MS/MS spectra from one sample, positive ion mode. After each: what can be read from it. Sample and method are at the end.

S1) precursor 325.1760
dominant [>60%] | 212.092 [C10H14NO4+] / 325.176 [precursor]
major [25-60%] | 166.087 [C9H12NO2+] / 184.097 [C9H14NO3+]
minor [5-25%] | 138.092 [C8H12NO+] / 194.081 [C10H12NO3+] / 213.095 / 226.108 [C11H16NO4+] / 229.155 [C11H21N2O3+] / 279.171 [C15H23N2O3+]
trace [<5%] | 114.055 / 120.081 / 121.101 / 123.080 / 126.055 / 167.090 / 168.102 / 180.102 / 181.133 / 182.117 [C10H16NO2+] / 185.100 / 297.181
-> Best ion formula, uncertain: C16H25N2O5+. Observed at 237 s.

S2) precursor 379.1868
dominant [>60%] | 120.081 / 168.102 [C9H14NO2+] / 186.113 [C9H16NO3+] / 214.108 [C10H16NO4+] / 216.102 [C13H14NO2+] / 262.108 [C14H16NO4+]
major [25-60%] | 166.086 [C9H12NO2+] / 234.113 [C13H16NO3+] / 244.097 [C14H14NO3+]
minor [5-25%] | 115.039 [C5H7O3+] / 118.086 [C5H12NO2+] / 360.164
trace [<5%] | 114.055 [C5H8NO2+] / 116.071 / 121.084 / 131.049 / 149.060 / 169.105 / 184.097 [C9H14NO3+] / 185.100 / 187.116 / 212.092 [C10H14NO4+] / 213.095 / 215.111 / 217.106 / 242.121 / 263.111 / 286.108
-> Likely formula C19H26N2O6 ([M+H]+, ion C19H27N2O6+). Class: Carboxylic acids and derivatives. Observed at 229 s.

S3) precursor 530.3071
dominant [>60%] | 286.129 [C13H20NO6+]
major [25-60%] | 189.076 [C8H13O5+] / 212.092 [C10H14NO4+] / 229.155 [C11H21N2O3+] / 381.203 [C19H29N2O6+]
minor [5-25%] | 116.071 [C5H10NO2+] / 120.081 / 136.076 [C8H10NO+] / 214.107 [C10H16NO4+] / 240.123 [C12H18NO4+] / 256.155 [C13H22NO4+] / 258.134 [C12H20NO5+] / 260.092 [C14H14NO4+] / 268.118 [C13H18NO5+] / 279.170 [C15H23N2O3+] / 283.129 [C13H19N2O5+] / 287.132 / 298.129 [C14H20NO6+] / 302.161 [C14H24NO6+] / 305.114 / 325.176 [C16H25N2O5+] / 353.151 / 353.207 [C18H29N2O5+] / 382.200 / 399.214 [C19H31N2O7+] / 438.260 [C22H36N3O6+] / 449.171 / 512.297 [C25H42N3O8+]
trace [<5%] | 110.071 / 184.097 / 228.123 [C11H18NO4+] / 284.113 [C13H18NO6+] / 307.166 [C16H23N2O4+] / 311.160 [C15H23N2O5+] / 365.134 / 399.155
-> Likely formula C25H43N3O9 ([M+H]+, ion C25H44N3O9+). Class: Carboxylic acids and derivatives. Observed at 227 s.

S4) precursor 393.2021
dominant [>60%] | 120.081 / 182.118 [C10H16NO2+] / 200.128 [C10H18NO3+] / 216.102 [C13H14NO2+] / 228.123 [C11H18NO4+]
major [25-60%] | 166.086 [C9H12NO2+] / 233.165 [C14H21N2O+] / 237.121 / 262.108 [C14H16NO4+] / 349.174
minor [5-25%] | 114.055 [C5H8NO2+] / 116.071 [C5H10NO2+] / 121.026 / 121.084 / 144.066 [C6H10NO3+] / 192.100 / 201.132 / 234.169 / 236.090 / 244.097 [C14H14NO3+] / 263.111 / 350.176 / 393.201 [precursor]
trace [<5%] | 115.039 / 132.102 [C6H14NO2+] / 149.060 / 183.121 / 212.128 / 217.106 / 229.127 / 234.113 / 244.121 / 245.100 / 245.187 / 250.105 / 261.160 [C15H21N2O2+]
-> Likely formula C20H28N2O6 ([M+H]+, ion C20H29N2O6+). Class: Carboxylic acids and derivatives. Observed at 242 s.

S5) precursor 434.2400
dominant [>60%] | 287.172 [C12H23N4O4+] / 434.241 [precursor]
minor [5-25%] | 112.087 [C5H10N3+] / 120.081 / 136.076 [C8H10NO+] / 158.093 [C6H12N3O2+] / 165.055 [C9H9O3+] / 182.082 [C9H12NO3+] / 182.118 [C10H16NO2+] / 226.108 [C11H16NO4+] / 241.166 [C11H21N4O2+] / 269.161 [C12H21N4O3+] / 288.175 / 349.174 [C16H23N5O4+•] / 375.192 [C20H27N2O5+]
trace [<5%] | 115.087 / 164.107 / 166.087 [C9H12NO2+] / 175.119 [C6H15N4O2+] / 180.102 / 188.071 / 189.076 [C8H13O5+] / 208.097 / 214.086 / 227.139 / 236.090 / 276.087 / 329.187 / 374.208 / 389.171 / 393.164 / 399.204 [C21H27N4O4+]
-> Likely formula C21H31N5O5 ([M+H]+, ion C21H32N5O5+). Class: Carboxylic acids and derivatives. Observed at 249 s.

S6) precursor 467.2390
dominant [>60%] | 189.076 [C8H13O5+]
major [25-60%] | 244.097 [C14H14NO3+] / 290.139 [C16H20NO4+]
minor [5-25%] | 115.039 [C5H7O3+] / 116.071 [C5H10NO2+] / 120.081 / 182.118 [C10H16NO2+] / 190.079 / 216.102 [C13H14NO2+] / 256.155 [C13H22NO4+] / 329.186 [C19H25N2O3+] / 375.192 [C20H27N2O5+]
trace [<5%] | 132.102 / 166.086 / 171.065 / 210.076 / 229.155 / 245.101 / 291.143 / 308.149 / 325.176 / 326.208 / 336.144 [C17H22NO6+]
-> Likely formula C23H34N2O8 ([M+H]+, ion C23H35N2O8+). Observed at 238 s.

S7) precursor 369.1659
dominant [>60%] | 116.071 [C5H10NO2+]
major [25-60%] | 164.107 [C10H14NO+] / 226.108 [C11H16NO4+]
minor [5-25%] | 166.123 [C10H16NO+] / 180.102 [C10H14NO2+] / 182.118 [C10H16NO2+] / 208.097 [C11H14NO3+] / 210.076 [C10H12NO4+] / 227.111 / 323.161 [C16H23N2O5+] / 325.176 [C16H25N2O5+] / 369.166 [precursor]
trace [<5%] | 110.060 [C6H8NO+] / 117.074 / 138.055 / 166.087 / 198.113 / 210.113 / 238.108 / 251.103 / 252.124 / 322.213 / 350.208 / 351.156
-> Likely formula C17H24N2O7 ([M+H]+, ion C17H25N2O7+). Class: Carboxylic acids and derivatives. Observed at 247 s.

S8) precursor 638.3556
dominant [>60%] | 263.139 [C14H19N2O3+]
minor [5-25%] | 136.076 [C8H10NO+] / 185.165 [C10H21N2O+] / 213.160 [C11H21N2O2+] / 233.129 [C13H17N2O2+] / 261.124 [C14H17N2O3+] / 264.143 / 311.160 [C15H23N2O5+] / 426.203 [C23H28N3O5+]
trace [<5%] | 120.081 / 166.087 / 229.155 / 331.202 / 359.161 / 427.206
-> Likely formula C34H47N5O7 ([M+H]+, ion C34H48N5O7+). Class: Polypeptides. Observed at 227 s.

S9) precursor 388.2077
dominant [>60%] | 212.092 [C10H14NO4+] / 325.176 [C16H25N2O5+]
major [25-60%] | 132.102 [C6H14NO2+] / 226.108 [C11H16NO4+]
minor [5-25%] | 118.086 [C5H12NO2+] / 164.107 [C10H14NO+] / 166.086 [C9H12NO2+] / 168.102 [C9H14NO2+] / 182.118 [C10H16NO2+] / 194.081 [C10H12NO3+] / 196.097 [C10H14NO3+] / 210.113 [C11H16NO3+] / 213.095 / 235.181 [C14H23N2O+] / 241.119 [C11H17N2O4+] / 243.135 [C11H19N2O4+] / 263.176 [C15H23N2O2+] / 279.171 [C15H23N2O3+] / 281.186 [C15H25N2O3+] / 307.166 [C16H23N2O4+] / 326.180 / 327.192 [C16H27N2O5+] / 353.171 [C17H25N2O6+] / 371.182 [C17H27N2O7+]
trace [<5%] | 120.081 / 150.091 [C9H12NO+] / 152.107 / 208.097 / 210.076 [C10H12NO4+] / 211.080 / 228.124 / 275.139 / 280.155 / 309.182 / 371.160 / 372.186
-> Likely formula C17H26N2O7 ([M+NH4]+, ion C17H30N3O7+). Class: Carboxylic acids and derivatives. Observed at 239 s.

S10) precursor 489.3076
dominant [>60%] | 211.144 [C11H19N2O2+] / 217.134 [C13H17N2O+] / 245.129 [C14H17N2O2+] / 426.271
major [25-60%] | 120.081 / 183.149 [C10H19N2O+] / 228.123 [C11H18NO4+] / 244.082 / 245.186 [C12H25N2O3+] / 342.239 [C17H32N3O4+] / 408.261 [C22H36N2O5+•] / 427.275 / 489.308 [precursor]
minor [5-25%] | 175.119 [C6H15N4O2+] / 182.118 [C10H16NO2+] / 200.128 [C10H18NO3+] / 206.154 [C13H20NO+] / 212.092 [C10H14NO4+] / 212.148 / 214.107 [C10H16NO4+] / 218.137 / 229.127 / 229.155 [C11H21N2O3+] / 245.086 / 246.132 / 261.145 [C11H21N2O5+] / 263.139 [C14H19N2O3+] / 288.204 / 296.077 / 343.242 / 358.213 [C20H28N3O3+] / 376.224 [C20H30N3O4+] / 398.276 / 400.256 / 409.265 / 443.145
-> Likely formula C26H40N4O5 ([M+H]+, ion C26H41N4O5+). Class: Polypeptides. Observed at 228 s.

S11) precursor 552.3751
dominant [>60%] | 211.144 [C11H19N2O2+] / 229.155 [C11H21N2O3+]
major [25-60%] | 183.149 [C10H19N2O+] / 342.239 [C17H32N3O4+]
minor [5-25%] | 120.081 / 212.092 [C10H14NO4+] / 230.159 / 324.229 [C17H30N3O3+] / 325.176 [C16H25N2O5+] / 438.260 [C22H36N3O6+] / 439.205 / 552.377 [precursor]
trace [<5%] | 136.076 / 166.086 / 212.148 / 213.124 / 233.150 / 245.186 / 278.103 / 306.218 / 308.197 / 326.121 / 326.208 / 343.242 / 440.210
-> Likely formula C28H49N5O6 ([M+H]+, ion C28H50N5O6+). Observed at 234 s.
Possible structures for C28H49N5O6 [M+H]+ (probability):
  CCC(C)C(N)C(=O)N1CCCC1C(=O)NC(C(=O)N1CCCC1C(=O)NC(C(=O)O)C(C)CC)C(C)CC (in silico), p=10%
  CC(C)CC(NC(=O)C(CC(C)C)NC(=O)C1CCCN1C(=O)C(CC(C)C)NC(=O)C1CCCN1)C(=O)O, p=4%
  none of these, p=86%

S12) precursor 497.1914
dominant [>60%] | 333.145 [C17H21N2O5+]
major [25-60%] | 315.134 [C17H19N2O4+] / 316.119 [C17H18NO5+] / 379.151 [C18H23N2O7+] / 387.171 [C24H23N2O3+] / 451.187 [C25H27N2O6+]
minor [5-25%] | 120.081 / 168.066 [C8H10NO3+] / 190.087 [C11H12NO2+] / 218.118 [C13H16NO2+] / 222.128 [C16H16N+] / 270.113 [C16H16NO3+] / 274.123 [C19H16NO+] / 285.124 [C16H17N2O3+] / 287.139 [C16H19N2O3+] / 303.134 [C16H19N2O4+] / 309.160 [C19H21N2O2+] / 334.148 / 337.155 [C20H21N2O3+] / 380.154 / 383.160 [C21H23N2O5+] / 405.181 [C24H25N2O4+] / 433.177 [C25H25N2O5+] / 452.190
trace [<5%] | 242.118 [C15H16NO2+] / 267.134 [C13H19N2O4+] / 288.123 / 316.137 / 317.122 / 320.129 / 338.158 / 361.139 / 388.175 / 406.185 / 434.179 / 497.188 [precursor]
-> Likely formula C26H28N2O8 ([M+H]+, ion C26H29N2O8+). Class: Carboxylic acids and derivatives. Observed at 243 s.

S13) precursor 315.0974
dominant [>60%] | 225.102 [C14H13N2O+]
major [25-60%] | 242.069 [C13H10N2O3+•]
minor [5-25%] | 213.066 [C12H9N2O2+] / 226.106 / 297.087 [C16H13N2O4+] / 315.098 [precursor]
trace [<5%] | 196.063 / 241.061 / 241.097 / 243.072 / 269.092
-> Likely formula C16H14N2O5 ([M+H]+, ion C16H15N2O5+). Observed at 234 s.

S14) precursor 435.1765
dominant [>60%] | 214.087 [C13H12NO2+] / 276.087 [C14H14NO5+]
major [25-60%] | 132.102 [C6H14NO2+] / 230.082 [C13H12NO3+]
minor [5-25%] | 107.049 [C7H7O+] / 120.081 / 121.065 [C8H9O+] / 135.068 / 136.076 [C8H10NO+] / 147.044 [C9H7O2+] / 164.071 [C9H10NO2+] / 186.092 [C12H12NO+] / 189.076 [C8H13O5+] / 190.079 / 232.097 [C13H14NO3+] / 242.103 [C11H16NO5+] / 248.092 [C13H14NO4+] / 250.144 [C14H20NO3+] / 254.139 [C13H20NO4+] / 258.076 [C14H12NO4+] / 277.090 / 327.171 [C19H23N2O3+] / 345.181 [C19H25N2O4+] / 389.171 [C20H25N2O6+] / 417.203
trace [<5%] | 130.086 [C6H12NO2+] / 182.118 / 202.086 / 215.090 / 226.107 / 231.084 / 242.082 / 256.155 / 257.158 / 278.139 [C15H20NO4+] / 344.150 [C19H22NO5+]
-> Likely formula C21H26N2O8 ([M+H]+, ion C21H27N2O8+). Class: Carboxylic acids and derivatives. Observed at 232 s.

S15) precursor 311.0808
dominant [>60%] | 311.081 [precursor]
major [25-60%] | 156.011 [C6H6NO2S+ (*S(=O)(=O)c1ccc(N)cc1)] / 156.077 [C6H10N3O2+ (*Nc1cc(OC)nc(OC)n1)]
minor [5-25%] | 108.044 [C6H6NO+] / 218.023 [C6H8N3O4S+ (*S(=O)(=O)Nc1cc(OC)nc(OC)n1)] / 245.103 [C12H13N4O2+]
trace [<5%] | 155.069 / 157.015 / 157.080 / 246.107
-> [M+H]+ of Sulfadimethoxine (C12H14N4O4S); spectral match. COc1cc(NS(=O)(=O)c2ccc(N)cc2)nc(OC)n1. Compound class: Benzenoids > Benzene and substituted derivatives. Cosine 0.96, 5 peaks. Observed at 230 s.

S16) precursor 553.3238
dominant [>60%] | 326.208 [C16H28N3O4+]
major [25-60%] | 229.155 [C11H21N2O3+]
minor [5-25%] | 212.092 [C10H14NO4+] / 296.077 [C13H14NO7+] / 325.176 [C16H25N2O5+] / 327.211 / 395.146 [C18H23N2O8+]
trace [<5%] | 120.081 / 126.055 / 195.113 / 200.128 / 211.145 [C11H19N2O2+] / 228.123 / 230.158 / 279.171 [C15H23N2O3+] / 307.166 / 349.140 / 409.161 / 422.229 [C21H32N3O6+] / 438.260 / 439.205
-> Likely formula C27H44N4O8 ([M+H]+, ion C27H45N4O8+). Class: Polypeptides. Observed at 241 s.

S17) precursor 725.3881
dominant [>60%] | 263.139 [C14H19N2O3+]
major [25-60%] | 201.124 [C9H17N2O3+] / 300.192 [C14H26N3O4+]
minor [5-25%] | 136.076 [C8H10NO+] / 173.129 [C8H17N2O2+] / 233.129 [C13H17N2O2+] / 235.144 [C13H19N2O2+] / 255.171 [C13H23N2O3+] / 261.124 [C14H17N2O3+] / 264.143 / 426.203 [C23H28N3O5+]
trace [<5%] | 166.087 / 202.127 / 229.155 / 301.195 / 319.165 / 346.177 / 418.234 / 427.206 / 435.261 / 463.256
-> Likely formula C37H52N6O9 ([M+H]+, ion C37H53N6O9+). Class: Carboxylic acids and derivatives. Observed at 231 s.
Possible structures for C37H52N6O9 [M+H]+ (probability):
  CC(C)CC(NC(=O)C(N)CO)C(=O)NC(C(=O)NC(Cc1ccc(O)cc1)C(=O)N1CCCC1C(=O)NC(Cc1ccccc1)C(=O)O)C(C)C (in silico), p=10%
  none of these, p=90%

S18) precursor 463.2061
dominant [>60%] | 303.171 [C17H23N2O3+]
major [25-60%] | 286.144 [C17H20NO3+] / 353.187 [C21H25N2O3+] / 399.192 [C22H27N2O5+]
minor [5-25%] | 120.081 / 188.144 [C13H18N+] / 191.118 [C11H15N2O+] / 214.107 [C10H16NO4+] / 219.113 [C12H15N2O2+] / 231.123 [C11H19O5+] / 231.170 [C11H23N2O3+] / 240.139 [C16H18NO+] / 245.186 [C12H25N2O3+] / 251.139 [C13H19N2O3+] / 275.176 [C16H23N2O2+] / 304.174 / 315.135 [C17H19N2O4+] / 349.176 [C18H25N2O5+] / 350.205 / 400.195 / 417.202 [C22H29N2O6+] / 445.197 [C23H29N2O7+]
trace [<5%] | 138.091 / 166.087 / 192.102 [C11H14NO2+] / 228.124 / 257.165 / 282.134 / 287.149 / 299.161 / 304.140 / 332.150 [C18H22NO5+] / 333.144 / 350.180 / 354.189 / 371.197 [C21H27N2O4+]
-> Likely formula C23H30N2O8 ([M+H]+, ion C23H31N2O8+). Class: Carboxylic acids and derivatives. Observed at 234 s.

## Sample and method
Sample origin: Rhizobacter sp. OV335
MS platform: Q Exactive
Preparation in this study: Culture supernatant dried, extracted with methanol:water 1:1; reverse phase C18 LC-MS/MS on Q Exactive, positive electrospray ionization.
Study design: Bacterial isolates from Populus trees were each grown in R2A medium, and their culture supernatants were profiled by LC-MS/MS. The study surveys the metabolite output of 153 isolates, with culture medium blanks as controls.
Material: culture supernatant
Medium: R2A
Strain: Rhizobacter sp. OV335
Method: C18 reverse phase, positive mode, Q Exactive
Extract: methanol-water (1:1)
Study: Populus trees 153 microbial isolates
Accession: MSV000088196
